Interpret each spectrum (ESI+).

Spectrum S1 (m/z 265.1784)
(265.178, 24) [C16H25O3+ (precursor)] | (247.168, 7) | (233.152, 100) [C15H21O2+] | (233.115, 4) | (215.142, 7) [C15H19O+] | (205.158, 29) [C14H21O+] | (205.122, 3) | (191.142, 6) [C13H19O+] | (191.106, 5) [C12H15O2+] | (187.147, 8) | (177.163, 4) | (177.090, 7) [C11H13O2+] | (173.131, 6) [C13H17+] | (163.111, 5) [C11H15O+] | (159.116, 4) [C12H15+] | (149.095, 8) [C10H13O+] | (147.116, 4) [C11H15+] | (145.100, 6) [C11H13+] | (137.095, 3) [C9H13O+] | (135.116, 5) [C10H15+] | (135.080, 5) [C9H11O+] | (133.101, 4) [C10H13+] | (131.085, 3) | (123.116, 4) [C9H15+] | (123.080, 4) [C8H11O+] | (121.101, 8) [C9H13+] | (119.085, 4) [C9H11+] | (109.101, 7) [C8H13+] | (107.085, 7) [C8H11+] | (105.069, 3) [C8H9+] | (95.085, 9) [C7H11+] | (93.069, 5) [C7H9+] | (83.085, 3) [C6H11+] | (81.069, 8) [C6H9+] | (69.070, 5) [C5H9+] | (67.054, 4) [C5H7+]
Annotation: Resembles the [M+H-2H2O]+ spectrum of Canangalia H (COC(=O)C=C(C)CCC1C(C)(O)CCC(O)C1(C)C, m/z 249.1849); the precursor differs by +O. (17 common, 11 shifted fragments) That gives C16H25O3+. The scaffold is a hypothesis. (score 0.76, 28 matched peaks). Retention time: 9.7 min.

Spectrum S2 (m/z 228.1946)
(228.196, 12) [C13H26NO2+ (precursor)] | (211.168, 11) [C13H23O2+] | (193.158, 30) [C13H21O+] | (175.147, 62) [C13H19+] | (151.147, 12) [C11H19+] | (149.132, 7) [C11H17+] | (147.116, 11) [C11H15+] | (137.095, 9) | (135.116, 6) [C10H15+] | (133.100, 19) [C10H13+] | (125.095, 5) [C8H13O+] | (123.116, 10) [C9H15+] | (123.080, 6) [C8H11O+] | (121.100, 6) [C9H13+] | (119.085, 17) [C9H11+] | (111.116, 4) [C8H15+] | (111.080, 13) [C7H11O+] | (109.101, 65) [C8H13+] | (107.085, 8) [C8H11+] | (105.069, 8) [C8H9+] | (99.080, 5) [C6H11O+] | (97.101, 32) [C7H13+] | (97.064, 10) [C6H9O+] | (95.085, 100) [C7H11+] | (93.069, 12) [C7H9+] | (85.101, 5) [C6H13+] | (85.064, 7) [C5H9O+] | (83.085, 46) [C6H11+] | (81.069, 43) [C6H9+] | (79.054, 5) [C6H7+] | (71.085, 7) [C5H11+] | (71.049, 6) [C4H7O+] | (69.070, 20) [C5H9+] | (67.054, 26) [C5H7+] | (57.070, 10) [C4H9+] | (55.054, 13) [C4H7+]
Annotation: Ion formula C13H26NO2+; adduct and structure open. Likely class: Fatty Acyls. (p = 1.00). Retention time: 9.7 min.

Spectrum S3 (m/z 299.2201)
(285.205, 12) [C16H29O4+] | (281.210, 10) [C17H29O3+] | (267.194, 100) [C16H27O3+] | (249.184, 65) [C16H25O2+] | (239.199, 15) [C15H27O2+] | (235.168, 33) [C15H23O2+] | (231.173, 9) [C16H23O+] | (221.189, 51) [C15H25O+] | (217.157, 12) [C15H21O+] | (207.173, 14) [C14H23O+] | (207.137, 9) | (203.178, 27) [C15H23+] | (189.163, 21) [C14H21+] | (165.127, 9) [C11H17O+] | (161.132, 12) [C12H17+] | (155.106, 16) [C9H15O2+] | (151.111, 44) [C10H15O+] | (147.116, 17) [C11H15+] | (137.095, 21) [C9H13O+] | (135.116, 10) [C10H15+] | (133.100, 21) [C10H13+] | (123.116, 12) [C9H15+] | (121.101, 13) [C9H13+] | (119.085, 17) [C9H11+] | (111.116, 19) [C8H15+] | (109.101, 24) [C8H13+] | (107.085, 15) [C8H11+] | (105.069, 9) [C8H9+] | (99.080, 29) [C6H11O+] | (97.101, 18) [C7H13+] | (95.085, 26) [C7H11+] | (93.069, 12) [C7H9+] | (83.085, 17) [C6H11+] | (81.069, 15) [C6H9+] | (71.085, 19) [C5H11+] | (69.070, 27) [C5H9+]
Annotation: Likely formula C17H30O4 ([M+H]+, ion C17H31O4+). (p = 0.95). Retention time: 9.7 min.

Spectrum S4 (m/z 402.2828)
(353.233, 25) | (335.220, 62) [C20H31O4+] | (321.205, 76) [C19H29O4+] | (317.210, 16) [C20H29O3+] | (307.224, 24) [C19H31O3+] | (303.194, 100) [C19H27O3+] | (293.209, 18) [C18H29O3+] | (289.216, 14) [C19H29O2+] | (285.183, 23) [C19H25O2+] | (275.199, 53) [C18H27O2+] | (257.189, 17) [C18H25O+] | (179.106, 12) [C11H15O2+] | (147.116, 15) [C11H15+] | (139.075, 13) [C8H11O2+] | (137.095, 14) [C9H13O+] | (135.116, 19) [C10H15+] | (135.080, 13) [C9H11O+] | (133.100, 20) [C10H13+] | (131.085, 13) [C10H11+] | (125.096, 14) [C8H13O+] | (123.116, 13) [C9H15+] | (121.100, 28) [C9H13+] | (119.085, 15) [C9H11+] | (115.038, 26) [C5H7O3+] | (111.044, 13) [C6H7O2+] | (109.101, 25) [C8H13+] | (107.085, 23) [C8H11+] | (105.070, 14) [C8H9+] | (101.059, 19) [C5H9O2+] | (97.101, 13) [C7H13+] | (95.085, 24) [C7H11+] | (93.069, 15) [C7H9+] | (85.064, 13) [C5H9O+] | (81.069, 21) [C6H9+] | (69.069, 16) [C5H9+] | (67.054, 13) [C5H7+]
Annotation: Likely formula C21H36O6 ([M+NH4]+, ion C21H40NO6+). (p = 0.98). Retention time: 9.7 min.

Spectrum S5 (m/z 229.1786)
(229.179, 77) [C13H25O3+ (precursor)] | (201.126, 7) | (187.110, 8) | (183.174, 8) [C12H23O+] | (176.151, 7) | (175.147, 27) [C13H19+] | (173.095, 4) | (169.101, 6) | (165.163, 34) [C12H21+] | (151.147, 4) [C11H19+] | (147.116, 6) [C11H15+] | (137.096, 5) | (135.116, 22) [C10H15+] | (133.100, 11) [C10H13+] | (123.116, 14) [C9H15+] | (119.085, 12) | (111.080, 9) [C7H11O+] | (109.101, 72) [C8H13+] | (107.085, 9) [C8H11+] | (105.069, 7) [C8H9+] | (101.095, 9) [C6H13O+] | (99.080, 6) [C6H11O+] | (97.101, 16) [C7H13+] | (97.064, 8) [C6H9O+] | (96.088, 6) | (95.085, 100) [C7H11+] | (93.069, 13) [C7H9+] | (85.064, 7) [C5H9O+] | (83.085, 59) [C6H11+] | (81.069, 47) [C6H9+] | (79.054, 4) [C6H7+] | (71.049, 10) [C4H7O+] | (69.070, 24) [C5H9+] | (67.054, 16) [C5H7+] | (57.070, 7) [C4H9+] | (55.054, 7) [C4H7+]
Annotation: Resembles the [M+H-H2O]+ spectrum of Dodecanedioic acid (O=C(O)CCCCCCCCCCC(=O)O, m/z 213.1485); the precursor differs by +CH4. 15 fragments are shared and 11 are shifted. That gives C13H25O3+. The link is tentative. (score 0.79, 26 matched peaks). Retention time: 9.7 min.

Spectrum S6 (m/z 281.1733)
(267.158, 40) [C15H23O4+] | (263.201, 12) | (253.214, 13) | (249.185, 69) | (249.148, 63) | (221.189, 17) | (221.153, 17) | (203.178, 14) [C15H23+] | (203.142, 20) [C14H19O+] | (185.132, 11) [C14H17+] | (175.147, 13) [C13H19+] | (161.131, 14) [C12H17+] | (151.111, 36) [C10H15O+] | (147.116, 19) [C11H15+] | (137.095, 16) [C9H13O+] | (137.059, 100) [C8H9O2+] | (135.116, 16) [C10H15+] | (133.100, 21) [C10H13+] | (123.116, 12) [C9H15+] | (121.100, 28) [C9H13+] | (119.085, 19) [C9H11+] | (111.043, 14) [C6H7O2+] | (109.101, 28) [C8H13+] | (109.064, 12) [C7H9O+] | (107.085, 31) [C8H11+] | (99.080, 14) [C6H11O+] | (97.064, 11) [C6H9O+] | (95.085, 35) [C7H11+] | (93.069, 20) [C7H9+] | (83.085, 18) [C6H11+] | (81.069, 29) [C6H9+] | (79.054, 11) [C6H7+] | (71.085, 11) [C5H11+] | (69.070, 17) [C5H9+] | (67.054, 14) [C5H7+] | (57.070, 12) [C4H9+]
Annotation: Ion formula C16H25O4+; adduct and structure open. This ion alone may not settle the call. (p = 0.98). Retention time: 9.7 min.

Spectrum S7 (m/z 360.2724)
(329.195, 77) | (311.219, 93) | (293.209, 100) [C18H29O3+] | (279.229, 28) [C18H31O2+] | (279.160, 26) | (275.199, 49) [C18H27O2+] | (269.174, 34) | (265.215, 96) [C17H29O2+] | (261.147, 35) | (251.162, 37) | (247.204, 27) [C17H27O+] | (233.152, 57) | (173.131, 22) [C13H17+] | (169.103, 45) | (155.106, 24) [C9H15O2+] | (147.115, 28) [C11H15+] | (141.090, 24) [C8H13O2+] | (135.116, 37) [C10H15+] | (135.079, 27) [C9H11O+] | (133.100, 24) [C10H13+] | (131.085, 23) [C10H11+] | (123.116, 27) [C9H15+] | (121.101, 32) [C9H13+] | (119.085, 24) [C9H11+] | (115.075, 23) [C6H11O2+] | (111.080, 22) [C7H11O+] | (111.044, 37) [C6H7O2+] | (109.101, 57) [C8H13+] | (107.085, 36) [C8H11+] | (97.101, 23) [C7H13+] | (95.085, 68) [C7H11+] | (93.069, 30) [C7H9+] | (83.085, 33) [C6H11+] | (81.069, 74) [C6H9+] | (69.070, 38) [C5H9+] | (57.070, 42) [C4H9+]
Annotation: Likely formula C19H34O5 ([M+NH4]+, ion C19H38NO5+). (p = 0.97). Retention time: 9.7 min.

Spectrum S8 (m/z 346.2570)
(329.231, 5) [C18H33O5+] | (297.205, 24) [C17H29O4+] | (283.189, 7) [C16H27O4+] | (279.194, 6) [C17H27O3+] | (265.178, 31) [C16H25O3+] | (253.215, 6) [C16H29O2+] | (251.199, 100) [C16H27O2+] | (247.168, 14) [C16H23O2+] | (237.184, 8) [C15H25O2+] | (229.157, 4) | (221.189, 9) [C15H25O+] | (219.173, 46) [C15H23O+] | (203.178, 9) [C15H23+] | (203.127, 5) [C10H19O4+] | (201.163, 48) [C15H21+] | (173.132, 4) | (155.106, 5) [C9H15O2+] | (153.090, 16) [C9H13O2+] | (145.100, 7) [C11H13+] | (139.075, 27) [C8H11O2+] | (137.095, 7) [C9H13O+] | (135.116, 16) [C10H15+] | (133.100, 5) [C10H13+] | (125.095, 8) [C8H13O+] | (123.116, 11) [C9H15+] | (123.080, 4) | (121.100, 13) [C9H13+] | (119.085, 5) [C9H11+] | (111.080, 4) | (109.101, 22) [C8H13+] | (107.085, 5) [C8H11+] | (97.101, 6) [C7H13+] | (95.085, 22) [C7H11+] | (83.085, 5) [C6H11+] | (81.069, 17) [C6H9+] | (67.054, 6) [C5H7+]
Annotation: Ion formula C18H36NO5+; adduct and structure open. (p = 1.00). Retention time: 9.7 min.

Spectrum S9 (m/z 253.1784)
(253.178, 100) [C15H25O3+ (precursor)] | (235.168, 43) [C15H23O2+] | (225.184, 14) [C14H25O2+] | (221.153, 20) [C14H21O2+] | (211.168, 64) [C13H23O2+] | (207.173, 26) [C14H23O+] | (203.178, 15) | (203.142, 17) [C14H19O+] | (193.158, 15) [C13H21O+] | (189.163, 34) [C14H21+] | (175.147, 61) [C13H19+] | (151.111, 40) [C10H15O+] | (147.116, 24) [C11H15+] | (137.095, 19) [C9H13O+] | (135.116, 14) [C10H15+] | (133.100, 49) [C10H13+] | (123.116, 21) [C9H15+] | (123.080, 23) [C8H11O+] | (121.100, 31) [C9H13+] | (119.085, 36) [C9H11+] | (109.101, 38) [C8H13+] | (107.085, 29) [C8H11+] | (105.069, 16) [C8H9+] | (97.101, 28) [C7H13+] | (97.064, 15) [C6H9O+] | (95.085, 52) [C7H11+] | (93.069, 34) [C7H9+] | (91.054, 16) [C7H7+] | (83.085, 30) [C6H11+] | (81.069, 46) [C6H9+] | (79.054, 16) [C6H7+] | (71.049, 12) [C4H7O+] | (69.070, 36) [C5H9+] | (67.054, 23) [C5H7+] | (57.070, 14) [C4H9+] | (55.054, 17) [C4H7+]
Annotation: Ion formula C15H25O3+; adduct and structure open. (p = 1.00). Retention time: 9.7 min.

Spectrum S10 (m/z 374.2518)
(343.210, 23) [C18H31O6+] | (325.199, 33) [C18H29O5+] | (311.256, 13) | (307.224, 17) | (307.189, 74) [C18H27O4+] | (293.242, 15) | (293.173, 100) [C17H25O4+] | (289.214, 10) | (289.178, 8) [C18H25O3+] | (279.230, 27) [C18H31O2+] | (279.194, 15) [C17H27O3+] | (275.163, 58) [C17H23O3+] | (265.179, 37) [C16H25O3+] | (261.147, 34) [C16H21O3+] | (257.152, 11) [C17H21O2+] | (255.230, 88) [C16H31O2+] | (247.168, 30) [C16H23O2+] | (243.136, 18) [C16H19O2+] | (237.146, 10) | (233.152, 32) | (215.142, 20) | (205.158, 11) [C14H21O+] | (197.132, 10) [C15H17+] | (187.147, 14) [C14H19+] | (173.132, 10) [C13H17+] | (135.080, 9) [C9H11O+] | (133.101, 10) [C10H13+] | (123.116, 14) [C9H15+] | (121.100, 12) [C9H13+] | (119.085, 10) [C9H11+] | (109.101, 18) [C8H13+] | (107.085, 12) [C8H11+] | (95.085, 19) [C7H11+] | (83.085, 9) [C6H11+] | (81.069, 15) [C6H9+] | (57.070, 9) [C4H9+]
Annotation: Likely formula C19H32O6 ([M+NH4]+, ion C19H36NO6+). (p = 1.00). Retention time: 9.7 min.

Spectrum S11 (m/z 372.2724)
(337.235, 6) [C20H33O4+] | (323.220, 59) [C19H31O4+] | (323.185, 6) | (305.209, 100) [C19H29O3+] | (290.181, 13) | (287.199, 17) [C19H27O2+] | (280.197, 7) | (277.215, 34) [C18H29O2+] | (263.163, 6) | (259.204, 8) [C18H27O+] | (231.137, 7) | (181.122, 6) [C11H17O2+] | (175.111, 5) [C12H15O+] | (171.116, 6) [C13H15+] | (151.111, 7) [C10H15O+] | (149.132, 6) [C11H17+] | (147.116, 5) [C11H15+] | (137.095, 6) [C9H13O+] | (135.116, 6) [C10H15+] | (135.080, 5) [C9H11O+] | (133.101, 7) [C10H13+] | (123.116, 7) [C9H15+] | (123.079, 6) [C8H11O+] | (121.101, 11) [C9H13+] | (119.085, 6) [C9H11+] | (115.038, 5) [C5H7O3+] | (109.101, 15) [C8H13+] | (109.064, 6) [C7H9O+] | (107.085, 10) [C8H11+] | (99.044, 37) [C5H7O2+] | (95.085, 14) [C7H11+] | (93.069, 10) [C7H9+] | (85.065, 6) [C5H9O+] | (83.085, 8) [C6H11+] | (81.069, 12) [C6H9+] | (69.070, 7) [C5H9+]
Annotation: Likely formula C20H34O5 ([M+NH4]+, ion C20H38NO5+). (p = 0.98). Retention time: 9.7 min.

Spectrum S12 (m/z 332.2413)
(283.189, 32) [C16H27O4+] | (269.173, 100) [C15H25O4+] | (265.179, 5) [C16H25O3+] | (255.195, 8) | (255.156, 5) | (251.163, 49) [C15H23O3+] | (237.184, 7) [C15H25O2+] | (233.152, 14) [C15H21O2+] | (223.168, 36) [C14H23O2+] | (215.141, 4) [C15H19O+] | (205.158, 12) [C14H21O+] | (195.173, 28) [C13H23O+] | (187.147, 11) [C14H19+] | (177.163, 7) [C13H21+] | (173.131, 7) [C13H17+] | (163.147, 8) [C12H19+] | (153.090, 5) [C9H13O2+] | (141.090, 18) [C8H13O2+] | (139.075, 9) [C8H11O2+] | (135.116, 5) [C10H15+] | (135.080, 4) [C9H11O+] | (127.075, 13) [C7H11O2+] | (123.116, 5) [C9H15+] | (121.100, 8) [C9H13+] | (115.039, 4) [C5H7O3+] | (113.059, 23) [C6H9O2+] | (111.043, 11) [C6H7O2+] | (109.101, 7) [C8H13+] | (107.085, 5) [C8H11+] | (99.044, 12) [C5H7O2+] | (95.085, 12) [C7H11+] | (93.070, 4) [C7H9+] | (85.064, 4) [C5H9O+] | (83.085, 5) [C6H11+] | (81.069, 9) [C6H9+] | (57.070, 4) [C4H9+]
Annotation: Likely formula C17H30O5 ([M+NH4]+, ion C17H34NO5+). (p = 0.94). Retention time: 9.7 min.

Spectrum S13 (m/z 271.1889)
(271.190, 100) [C15H27O4+ (precursor)] | (253.179, 10) [C15H25O3+] | (235.168, 48) [C15H23O2+] | (217.158, 14) [C15H21O+] | (211.148, 7) | (211.111, 6) | (207.173, 29) [C14H23O+] | (199.147, 16) [C15H19+] | (189.163, 46) [C14H21+] | (175.147, 6) [C13H19+] | (165.163, 8) [C12H21+] | (161.132, 8) [C12H17+] | (159.193, 8) | (151.111, 11) [C10H15O+] | (147.116, 10) [C11H15+] | (137.095, 17) [C9H13O+] | (135.116, 8) [C10H15+] | (133.100, 37) [C10H13+] | (131.085, 6) [C10H11+] | (123.116, 11) [C9H15+] | (123.080, 11) [C8H11O+] | (121.101, 21) [C9H13+] | (119.085, 18) [C9H11+] | (111.116, 8) [C8H15+] | (109.101, 18) [C8H13+] | (107.085, 16) [C8H11+] | (97.101, 17) [C7H13+] | (97.064, 9) [C6H9O+] | (95.085, 24) [C7H11+] | (93.069, 21) [C7H9+] | (91.054, 8) [C7H7+] | (83.085, 16) [C6H11+] | (81.069, 18) [C6H9+] | (79.054, 7) [C6H7+] | (69.070, 17) [C5H9+] | (67.054, 9) [C5H7+]
Annotation: Ion formula C15H27O4+; adduct and structure open. Likely class: Fatty Acyls. (p = 1.00). Retention time: 9.7 min.

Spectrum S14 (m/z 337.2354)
(337.235, 3) [C20H33O4+ (precursor)] | (305.209, 14) [C19H29O3+] | (273.183, 100) [C18H25O2+] | (255.173, 6) [C18H23O+] | (245.189, 13) [C17H25O+] | (189.127, 2) | (175.110, 3) | (171.116, 2) | (161.095, 15) [C11H13O+] | (147.116, 3) | (145.101, 2) | (143.085, 3) | (133.100, 10) [C10H13+] | (131.085, 2) | (121.100, 3) | (119.085, 21) [C9H11+] | (109.101, 3) | (107.085, 3) | (105.069, 4) | (95.085, 3) | (93.069, 2) | (81.069, 2)
Annotation: Ion formula C20H33O4+; adduct and structure open. (p = 1.00). Retention time: 9.7 min.

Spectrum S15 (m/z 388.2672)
(353.231, 5) [C20H33O5+] | (339.215, 5) [C19H31O5+] | (321.204, 43) [C19H29O4+] | (307.189, 12) [C18H27O4+] | (293.209, 2) | (289.178, 100) [C18H25O3+] | (279.194, 29) [C17H27O3+] | (265.178, 6) | (261.183, 7) [C17H25O2+] | (247.168, 19) | (243.173, 2) | (123.080, 2) | (109.064, 2) | (95.085, 2) | (95.049, 5) [C6H7O+] | (81.069, 2)
Annotation: Likely formula C20H34O6 ([M+NH4]+, ion C20H38NO6+). (p = 0.98). Retention time: 9.7 min.

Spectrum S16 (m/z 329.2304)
(297.206, 11) | (279.230, 9) | (279.194, 9) [C17H27O3+] | (265.178, 19) [C16H25O3+] | (251.199, 65) [C16H27O2+] | (247.168, 19) [C16H23O2+] | (237.183, 10) [C15H25O2+] | (229.158, 8) [C16H21O+] | (221.189, 11) [C15H25O+] | (219.173, 81) [C15H23O+] | (203.178, 15) [C15H23+] | (201.163, 100) [C15H21+] | (173.131, 11) [C13H17+] | (159.116, 8) [C12H15+] | (153.090, 11) [C9H13O2+] | (145.100, 18) [C11H13+] | (139.075, 16) [C8H11O2+] | (137.132, 8) [C10H17+] | (137.095, 20) [C9H13O+] | (135.116, 41) [C10H15+] | (133.100, 16) [C10H13+] | (131.085, 10) [C10H11+] | (125.095, 9) [C8H13O+] | (123.116, 22) [C9H15+] | (123.080, 10) [C8H11O+] | (121.100, 38) [C9H13+] | (119.085, 19) [C9H11+] | (109.101, 48) [C8H13+] | (107.085, 13) [C8H11+] | (97.101, 12) [C7H13+] | (95.085, 62) [C7H11+] | (93.069, 10) [C7H9+] | (83.085, 13) [C6H11+] | (81.069, 65) [C6H9+] | (69.070, 11) [C5H9+] | (67.054, 25) [C5H7+]
Annotation: Likely formula C18H32O5 ([M+H]+, ion C18H33O5+). (p = 0.90). Retention time: 9.8 min.

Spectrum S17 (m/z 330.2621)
(281.210, 100) [C17H29O3+] | (266.182, 10) | (263.199, 10) [C17H27O2+] | (253.215, 11) [C16H29O2+] | (252.203, 34) | (248.171, 9) | (220.177, 37) | (219.173, 8) [C15H23O+] | (217.194, 6) [C16H25+] | (204.182, 8) | (202.166, 45) | (201.163, 11) [C15H21+] | (139.074, 5) [C8H11O2+] | (138.099, 6) | (137.095, 8) [C9H13O+] | (136.120, 11) | (135.116, 13) [C10H15+] | (133.100, 8) [C10H13+] | (125.095, 5) [C8H13O+] | (124.119, 6) | (123.116, 11) [C9H15+] | (122.104, 10) | (121.100, 17) [C9H13+] | (119.085, 7) [C9H11+] | (110.104, 12) | (109.101, 19) [C8H13+] | (107.085, 7) [C8H11+] | (99.080, 7) [C6H11O+] | (97.101, 7) [C7H13+] | (96.088, 14) | (95.085, 29) [C7H11+] | (83.085, 5) [C6H11+] | (82.073, 11) | (81.069, 30) [C6H9+] | (69.070, 7) [C5H9+] | (67.054, 12) [C5H7+]
Annotation: Likely formula C18H32O4 ([M+NH4]+, ion C18H36NO4+). (p = 0.99). Retention time: 9.8 min.

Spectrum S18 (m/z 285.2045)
(271.189, 100) [C15H27O4+] | (253.178, 10) [C15H25O3+] | (249.184, 5) [C16H25O2+] | (235.168, 50) [C15H23O2+] | (225.184, 5) [C14H25O2+] | (217.157, 11) [C15H21O+] | (207.173, 23) [C14H23O+] | (199.147, 11) [C15H19+] | (189.163, 43) [C14H21+] | (175.147, 5) [C13H19+] | (165.163, 7) [C12H21+] | (151.111, 10) [C10H15O+] | (147.116, 7) [C11H15+] | (137.095, 14) [C9H13O+] | (135.116, 8) [C10H15+] | (133.100, 27) [C10H13+] | (125.095, 6) [C8H13O+] | (123.116, 10) [C9H15+] | (123.080, 7) [C8H11O+] | (121.101, 14) [C9H13+] | (119.085, 13) [C9H11+] | (111.116, 5) [C8H15+] | (111.079, 5) [C7H11O+] | (109.101, 14) [C8H13+] | (107.085, 12) [C8H11+] | (97.101, 12) [C7H13+] | (97.064, 9) [C6H9O+] | (95.085, 16) [C7H11+] | (93.069, 15) [C7H9+] | (85.064, 5) [C5H9O+] | (83.085, 14) [C6H11+] | (81.070, 14) [C6H9+] | (79.054, 7) [C6H7+] | (69.070, 11) [C5H9+] | (67.054, 7) [C5H7+] | (55.054, 5) [C4H7+]
Annotation: Likely formula C16H28O4 ([M+H]+, ion C16H29O4+). (p = 0.90). Retention time: 9.8 min.

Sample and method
Source given for the study: environmental samples
Method: laboratory 30
Material: algae extract 5% in marine DOM
Extract: PPL solid-phase extraction
Project: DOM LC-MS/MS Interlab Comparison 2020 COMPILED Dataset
